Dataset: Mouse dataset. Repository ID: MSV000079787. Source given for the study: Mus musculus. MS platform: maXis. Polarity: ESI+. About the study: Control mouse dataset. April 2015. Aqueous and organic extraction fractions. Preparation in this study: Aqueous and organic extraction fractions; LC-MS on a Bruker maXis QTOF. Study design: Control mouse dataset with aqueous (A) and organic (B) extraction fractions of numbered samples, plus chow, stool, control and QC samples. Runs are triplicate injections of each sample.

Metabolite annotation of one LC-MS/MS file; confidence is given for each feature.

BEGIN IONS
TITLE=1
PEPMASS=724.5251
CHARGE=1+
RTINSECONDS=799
361.2707 999 C23H37O3+
184.0725 559
364.2614 369
362.2793 220 C19H41NO3P+
266.2820 152 C18H36N+
339.2886 149 C21H39O3+
203.1782 130 C15H23+
185.0757 129
119.0866 121
133.1008 109 C10H13+
337.2641 105
157.0952 101
287.2320 94
722.6010 93
164.0064 89
149.1315 86 C11H17+
280.2726 86
123.0739 84
585.5181 83
363.2807 82
279.2631 79
124.9993 78 C2H6O4P+
146.9818 78
161.1309 75 C12H17+
161.0932 72
666.4668 71
583.5167 70 C36H72O3P+
173.1309 68 C13H17+
171.1146 67
330.2803 66 C22H36NO+
542.4949 66
420.2792 64
107.0874 63
213.1572 61
159.1179 60
109.0971 59
END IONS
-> Composition C41H75NO7P+; not identified further. Likely class: Glycerophospholipids. (p = 0.99)

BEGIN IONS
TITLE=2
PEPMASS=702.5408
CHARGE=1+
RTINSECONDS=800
184.0722 999
339.2877 373 C21H39O3+
364.2592 137 C18H39NO4P+
311.2584 118 C19H35O3+
313.2724 99 C19H37O3+
563.5362 86 C37H71O3+
340.2914 84
337.2704 80 C21H37O3+
279.2699 75
95.0969 50
121.0999 48 C9H13+
185.0778 46
107.0859 45 C8H11+
161.1335 44
124.9986 42 C2H6O4P+
561.5272 42
604.5296 42 C38H70NO4+
341.2921 41
95.0840 41 C7H11+
562.5263 41 C33H73NO3P+
603.5334 41 C39H71O4+
564.5140 40
265.2488 34
313.3178 34
139.1131 34
338.2770 34
266.2852 33
605.5342 32
308.3031 32
390.2684 31
575.4839 31
339.3421 30
502.5123 30
163.1473 28
262.2648 28
264.2895 27
END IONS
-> Composition C39H77NO7P+; not identified further. (p = 1.00)

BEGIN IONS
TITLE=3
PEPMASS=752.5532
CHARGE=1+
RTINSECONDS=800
184.0724 999
361.2713 364 C23H37O3+
387.2874 153 C25H39O3+
611.5331 142
362.2779 132 C19H41NO3P+
146.9790 126
613.5336 120
185.0766 109
388.2865 106
363.2906 105
203.1772 101 C15H23+
279.2671 100 C19H35O+
610.5205 99 C40H68NO3+
695.4783 99
615.5646 88
392.2882 80 C20H43NO4P+
609.5126 76
93.0702 68 C7H9+
292.3064 67
752.5449 67
356.2907 64
107.0867 63
129.0724 60
385.2781 60
365.2626 58
389.3020 57 C25H41O3+
696.5330 57 C40H75NO6P+
124.9977 55
750.5420 55
109.0984 54
307.2945 52
697.4726 52
133.1011 51 C10H13+
337.2742 51 C21H37O3+
709.5208 51
137.0914 50
END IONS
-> Composition C43H79NO7P+; not identified further. Likely class: Glycerophospholipids. (p = 0.93)

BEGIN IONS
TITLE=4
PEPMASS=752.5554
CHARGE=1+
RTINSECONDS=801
184.0715 999
361.2704 679 C23H37O3+
387.2888 292 C25H39O3+
362.2714 229
612.5411 201 C37H75NO3P+
389.3069 190
613.5540 190 C41H73O3+
611.5341 175 C41H71O3+
185.0789 172 C9H13O4+
203.1771 163
146.9812 151
364.2589 138 C18H39NO4P+
363.2849 135
307.3004 132 C21H39O+
614.5515 121 C40H72NO3+
117.0720 114
269.2293 110
390.2772 107
107.0864 102 C8H11+
609.5200 99
121.0984 97
279.2679 97 C19H35O+
749.6260 96
391.3219 94
131.0847 89 C10H11+
388.2887 88
697.5059 88
157.1053 84
339.2880 84 C21H39O3+
159.1179 83
129.0555 82 C6H9O3+
135.1152 82 C10H15+
330.2831 82
466.3290 82 C23H49NO6P+
201.1653 79
109.1008 77 C8H13+
END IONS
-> Composition C43H79NO7P+; not identified further. Likely class: Glycerophospholipids. (p = 0.93)

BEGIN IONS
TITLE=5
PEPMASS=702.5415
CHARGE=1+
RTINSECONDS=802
184.0729 999
339.2885 425 C21H39O3+
364.2611 191
563.5334 151
337.2711 106 C21H37O3+
340.2912 94
279.2643 88
135.1142 79
561.5240 77 C37H69O3+
125.0000 75 C2H6O4P+
185.0759 72
313.2703 71 C19H37O3+
261.2602 68
308.3008 67
311.2498 58
564.5334 55 C36H70NO3+
267.2974 52
149.1331 50 C11H17+
266.2776 47
365.2573 45
265.2518 45 C18H33O+
264.2757 44
564.5671 44 C37H74NO2+
575.4733 43
137.1324 43 C10H17+
306.2839 43
338.2780 42
341.2880 40
312.2652 39
279.0032 36
183.7965 31
86.0756 31
109.0961 31
121.0978 31
107.0793 30
370.1820 30
END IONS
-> Composition C39H77NO7P+; not identified further. Likely class: Glycerophospholipids. (p = 1.00)

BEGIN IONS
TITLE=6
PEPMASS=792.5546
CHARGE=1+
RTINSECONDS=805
184.0726 999
605.5467 214 C39H73O4+
185.0757 164
651.5292 158
606.5507 102
652.5349 59
186.0756 57
653.5441 43
789.6130 41
124.9999 40
607.5530 38
788.6176 37
267.2685 36
790.6199 26
649.5173 26
354.2870 25
352.2821 24
265.2519 23
604.5469 22
610.5761 22
247.2390 21
187.0784 20
END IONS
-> Composition C45H79NO8P+; not identified further. Likely class: Glycerophospholipids. (p = 0.97)

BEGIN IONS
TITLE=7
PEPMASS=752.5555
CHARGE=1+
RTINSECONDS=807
184.0729 999
361.2731 461 C23H37O3+
611.5382 173 C41H71O3+
390.2811 162
387.2897 158 C25H39O3+
392.2946 131 C27H38NO+
203.1759 122
359.2634 122
612.5336 115 C40H70NO3+
613.5563 108 C41H73O3+
393.2924 106
362.2749 101
279.2651 98 C19H35O+
225.2595 95
389.3017 93 C25H41O3+
363.2963 91
577.5234 91
131.0891 89
124.9942 85
185.0728 83
186.0735 83
147.1162 83 C11H15+
609.5199 80
105.0695 79 C8H9+
305.2694 78 C17H37O4+
97.0652 76 C6H9O+
307.2997 76 C21H39O+
614.5629 75
135.1187 74
573.4824 69 C37H65O4+
697.4766 69
121.0981 67
133.1026 67
330.2717 66
749.6245 66
441.2315 65
END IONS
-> Composition C43H79NO7P+; not identified further. Likely class: Glycerophospholipids. (p = 0.93)

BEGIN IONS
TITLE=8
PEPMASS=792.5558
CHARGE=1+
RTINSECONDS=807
184.0732 999
605.5482 290 C39H73O4+
651.5312 195
185.0760 167
606.5513 123
652.5323 84
186.0758 55
789.6224 55
790.6252 49
607.5504 45
385.2766 39
604.5380 34
788.6034 33
121.1003 32
124.9979 31
339.2885 29
653.5407 26
655.5628 24
608.5559 24
109.0991 23
265.2499 23
341.3040 23
421.2725 22
146.9823 21
END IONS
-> Composition C45H79NO8P+; not identified further. Likely class: Glycerophospholipids. (p = 0.97)

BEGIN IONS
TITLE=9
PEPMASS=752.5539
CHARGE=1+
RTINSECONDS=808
184.0728 999
361.2721 659 C23H37O3+
362.2773 322
387.2856 276 C25H39O3+
611.5427 268
392.2914 261
390.2758 245
359.2582 240 C23H35O3+
388.2974 216
186.0741 187 C8H12NO4+
307.2998 177 C21H39O+
612.5450 173 C37H75NO3P+
145.0973 170
386.2694 165 C24H36NO3+
330.2800 158 C22H36NO+
135.1156 155 C10H15+
185.0760 153
389.2964 150
146.9810 148
294.3168 138 C20H40N+
613.5588 137
573.4697 133
213.1655 132
363.2918 126 C26H37N+•
364.2561 122
695.4659 120
131.0823 116
614.5474 112 C40H72NO3+
155.0124 108
159.1151 107 C12H15+
312.3216 107
610.5155 107
123.0828 106
147.1145 104
189.1575 104
266.2837 102 C18H36N+
END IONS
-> Composition C43H79NO7P+; not identified further. Likely class: Glycerophospholipids. (p = 0.93)

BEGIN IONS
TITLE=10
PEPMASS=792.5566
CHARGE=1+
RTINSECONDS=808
184.0727 999
605.5486 221 C39H73O4+
651.5276 208
606.5541 145
185.0755 137
652.5366 97
186.0779 44
789.6138 41
653.5440 40
341.3026 39
790.6215 38
124.9989 37
788.6171 34
267.2701 34
607.5503 33
655.5564 30
421.2638 28
352.2794 26
95.0847 23
111.1150 22
792.5593 21 C45H79NO8P+ precursor
649.5204 20
END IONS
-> Composition C45H79NO8P+; not identified further. Likely class: Glycerophospholipids. (p = 0.97)

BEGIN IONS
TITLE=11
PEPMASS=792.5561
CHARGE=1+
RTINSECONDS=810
184.0729 999
605.5481 199 C39H73O4+
185.0760 125
651.5305 115
606.5465 95 C38H72NO4+
652.5299 66
789.6105 63
186.0769 57
124.9986 39
607.5518 32
790.6185 31
146.9801 29
352.2853 28
653.5436 27
265.2548 25
339.2937 22
788.6136 20
654.5576 20
END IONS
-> Composition C45H79NO8P+; not identified further. Likely class: Glycerophospholipids. (p = 0.97)

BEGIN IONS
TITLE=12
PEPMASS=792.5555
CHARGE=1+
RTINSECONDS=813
184.0729 999
605.5473 221 C39H73O4+
185.0761 140
651.5312 135
606.5510 100
652.5358 98
789.6118 63
653.5406 48
790.6268 47
607.5592 39
649.5253 36
186.0760 33
164.0111 31
655.5656 30
788.6134 30
339.2856 26
352.2833 26
265.2531 26
604.5334 25
790.5410 23
120.9668 23
121.1013 22
342.3017 22
341.3052 21
END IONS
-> Composition C45H79NO8P+; not identified further. Likely class: Glycerophospholipids. (p = 0.97)

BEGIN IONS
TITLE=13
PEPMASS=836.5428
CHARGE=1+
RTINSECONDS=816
184.0725 999
651.5337 333
652.5367 223
653.5458 132 C43H73O4+
185.0758 88
834.5958 80
341.3023 63 C21H41O3+
95.0861 62 C7H11+
267.2651 59
146.9824 55 C4H4O4P+
654.5509 52
776.5925 48
398.2662 47
385.2762 46
575.4984 42 C37H67O4+
91.0566 40
774.4919 40
173.1294 39
779.6137 39
576.5098 38
577.5077 35
649.5099 34
109.1019 33
131.0897 33
201.1615 32
833.5974 32
186.0783 32
526.3356 31
124.9999 30
145.0984 30
362.2805 30
363.2886 28
158.1028 28
508.2966 27
833.5601 27
832.5797 27
END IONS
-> Ion C46H79NO10P+, likely [M+H]+ of C46H78NO10P; structure open. Likely class: Glycerophospholipids. (p = 0.93)

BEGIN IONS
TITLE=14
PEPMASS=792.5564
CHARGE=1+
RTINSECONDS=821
184.0734 999
605.5464 275 C39H73O4+
185.0765 141
651.5284 122
606.5483 109
653.5437 79
604.5400 65
186.0769 60
607.5456 51 C42H71O2+
789.6119 49
790.6200 46
655.5624 42 C43H75O4+
654.5536 41
125.0017 40
339.2920 34
265.2562 31
788.5994 29
652.5397 26
749.5051 26
268.2635 25
109.1012 25
385.2685 23
340.2985 22
267.2707 22
608.5483 21
603.5416 21
END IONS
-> Composition C45H79NO8P+; not identified further. Likely class: Glycerophospholipids. (p = 0.97)

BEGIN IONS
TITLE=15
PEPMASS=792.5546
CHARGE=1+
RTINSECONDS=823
184.0726 999
605.5485 290 C39H73O4+
185.0766 207
651.5309 199
606.5502 167
653.5446 114
604.5330 113
652.5261 98
790.6036 83
655.5667 68 C43H75O4+
789.6131 67
186.0794 62
603.5361 61
341.3068 59
649.5189 57
607.5546 49
339.2835 43
352.2794 37
354.2978 37
788.6135 36
151.1509 36
124.9957 34
265.2542 34
650.5137 32
337.2738 29
649.6141 28
109.0982 27
123.1166 26
353.2869 25
790.5373 25
389.3005 24
386.2788 24
654.5553 24
421.2648 24
524.3010 23
249.2683 23
END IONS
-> Composition C45H79NO8P+; not identified further. Likely class: Glycerophospholipids. (p = 0.97)

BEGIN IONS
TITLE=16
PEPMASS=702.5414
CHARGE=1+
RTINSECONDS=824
339.2876 999 C21H39O3+
184.0716 368
364.2575 262 C18H39NO4P+
340.2935 213
563.5358 171 C37H71O3+
313.2731 161 C19H37O3+
279.2653 134 C19H35O+
561.5197 124 C37H69O3+
311.2546 121 C19H35O3+
314.2738 93
265.2505 76 C18H33O+
280.2747 74
124.9994 74 C2H6O4P+
365.2596 73
121.1005 71 C9H13+
247.2412 67 C18H31+
186.0770 62
564.5308 62 C36H70NO3+
95.0855 54 C7H11+
266.2831 53 C18H36N+
390.2753 50 C20H41NO4P+
109.1001 49 C8H13+
341.2957 49
462.2997 48 C23H45NO6P+
292.3002 48 C20H38N+
155.0114 45
577.4989 41
312.2559 40
220.2056 38
603.5197 38
177.1898 37
235.1779 35
222.1866 34
238.2215 34
438.2915 34
366.2711 34
END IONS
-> Composition C39H77NO7P+; not identified further. (p = 1.00)

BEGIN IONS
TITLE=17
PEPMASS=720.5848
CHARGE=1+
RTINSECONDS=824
184.0731 999
577.5133 318
578.5220 154 C33H73NO4P+
720.5859 124 C40H83NO7P+ precursor
185.0776 99
339.2860 63 C21H39O3+
579.5379 54
361.2667 52
308.2866 49
186.0765 47
185.1318 43 C14H17+
95.0845 36
129.0665 33
313.2848 32
681.4518 32
164.0046 31
513.0060 31
108.0415 30
177.1680 30
415.3607 30
179.1743 30
181.1618 30
247.2770 29
263.2357 29
282.2820 29
364.2611 29
107.0838 28
121.1010 27
123.1158 27
199.1452 27
561.4998 27
225.1511 27
124.9980 26
149.1008 26
97.1025 25
156.0076 25
END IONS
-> [M+H]+ of PC O-32:0, C40H82NO7P (rule-based lipid annotation).

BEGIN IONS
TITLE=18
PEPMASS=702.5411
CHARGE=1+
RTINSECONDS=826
339.2877 999 C21H39O3+
184.0723 395
340.2924 288
313.2711 174 C19H37O3+
364.2588 170 C18H39NO4P+
279.2681 138 C19H35O+
563.5376 133 C37H71O3+
561.5165 131
341.2969 87
135.1167 87 C10H15+
311.2571 85 C19H35O3+
564.5446 72
155.0093 71 C3H8O5P+
265.2536 68 C18H33O+
604.5438 67 C35H75NO4P+
562.5276 65 C33H73NO3P+
185.0762 63
266.2859 63
282.2812 63
121.1030 58
365.2631 56
390.2745 56 C20H41NO4P+
225.2527 51
123.1138 48
308.2932 48 C20H38NO+
576.5071 47 C33H71NO4P+
149.1319 44 C11H17+
314.2784 44
268.2874 42
280.2693 41
284.2978 40
267.2825 39
97.0966 38
219.2004 38
150.1434 38
266.3188 37
END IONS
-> Composition C39H77NO7P+; not identified further. (p = 1.00)

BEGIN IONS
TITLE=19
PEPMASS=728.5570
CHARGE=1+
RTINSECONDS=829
339.2881 999 C21H39O3+
184.0736 355
337.2772 299 C24H35N+•
587.5340 231 C39H71O3+
340.2899 229
364.2632 153 C25H34NO+
589.5586 149
390.2753 146
365.3026 141 C23H41O3+
155.0099 131 C3H8O5P+
308.2932 125 C20H38NO+
135.1189 120
121.0969 117
363.2858 103 C23H39O3+
279.2681 102 C19H35O+
367.3167 99 C23H43O3+
362.2759 98
107.0834 92
151.1416 90
322.3474 89 C22H44N+
109.1009 88 C8H13+
149.1351 85
261.2569 84 C19H33+
603.5302 80 C39H71O4+
311.2517 77
153.1243 74
585.5217 73 C39H69O3+
365.2557 71
123.1134 70
393.2949 70
466.3298 66 C23H49NO6P+
586.5366 66
139.1074 65
361.2699 64 C23H37O3+
307.2945 63
294.3171 63
END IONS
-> Composition C41H79NO7P+; not identified further. Likely class: Glycerophospholipids. (p = 0.97)

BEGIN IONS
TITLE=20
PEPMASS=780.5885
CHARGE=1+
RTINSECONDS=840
184.0722 999
639.5770 225
641.5812 222
361.2691 183
387.2794 180
389.3008 133 C25H41O3+
778.5721 131
185.0740 105
592.5360 99
392.2894 92 C20H43NO4P+
643.6025 92 C43H79O3+
721.4698 89
391.3198 86 C25H43O3+
597.5058 86
125.0003 85 C2H6O4P+
640.5906 83
164.0072 74
387.3239 73 C26H43O2+
339.2849 71
418.3168 71
294.3271 70
358.3840 69
577.5148 69 C37H69O4+
180.9690 67
335.3301 67 C23H43O+
421.3710 64
145.1017 63 C11H13+
651.5251 63
127.0084 62
608.5842 62
611.4106 62
597.4678 61
723.4902 61
86.0940 59
105.0675 59
135.1162 57 C10H15+
END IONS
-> Ion formula probably C45H83NO7P+. Likely class: Glycerophospholipids. (p = 0.79)

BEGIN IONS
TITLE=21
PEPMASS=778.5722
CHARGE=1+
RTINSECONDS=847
184.0734 999
389.3011 340 C25H41O3+
385.2763 220 C28H35N+•
387.2900 151 C25H39O3+
591.5416 128 C35H76O4P+
361.2695 114
186.0808 107
418.3055 107 C22H45NO4P+
641.5861 98 C43H77O3+
175.1321 97 C9H19O3+
628.5426 97
721.4587 97
98.8974 95
392.2896 95 C20H43NO4P+
678.9295 95
778.5713 94 C45H81NO7P+ precursor
163.1143 92
776.5442 92
121.0982 91
251.1842 90
117.0556 88
469.2552 87
165.0901 85 C10H13O2+
393.2412 85
131.0824 84
159.1131 84
287.2410 82
520.2031 82
322.3511 81
497.8344 81
145.0992 80
597.4945 80
135.1188 78
137.0877 78
207.2086 78 C15H27+
722.5248 78
END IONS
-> Ion formula probably C45H81NO7P+. Likely class: Glycerophospholipids. (p = 0.74)
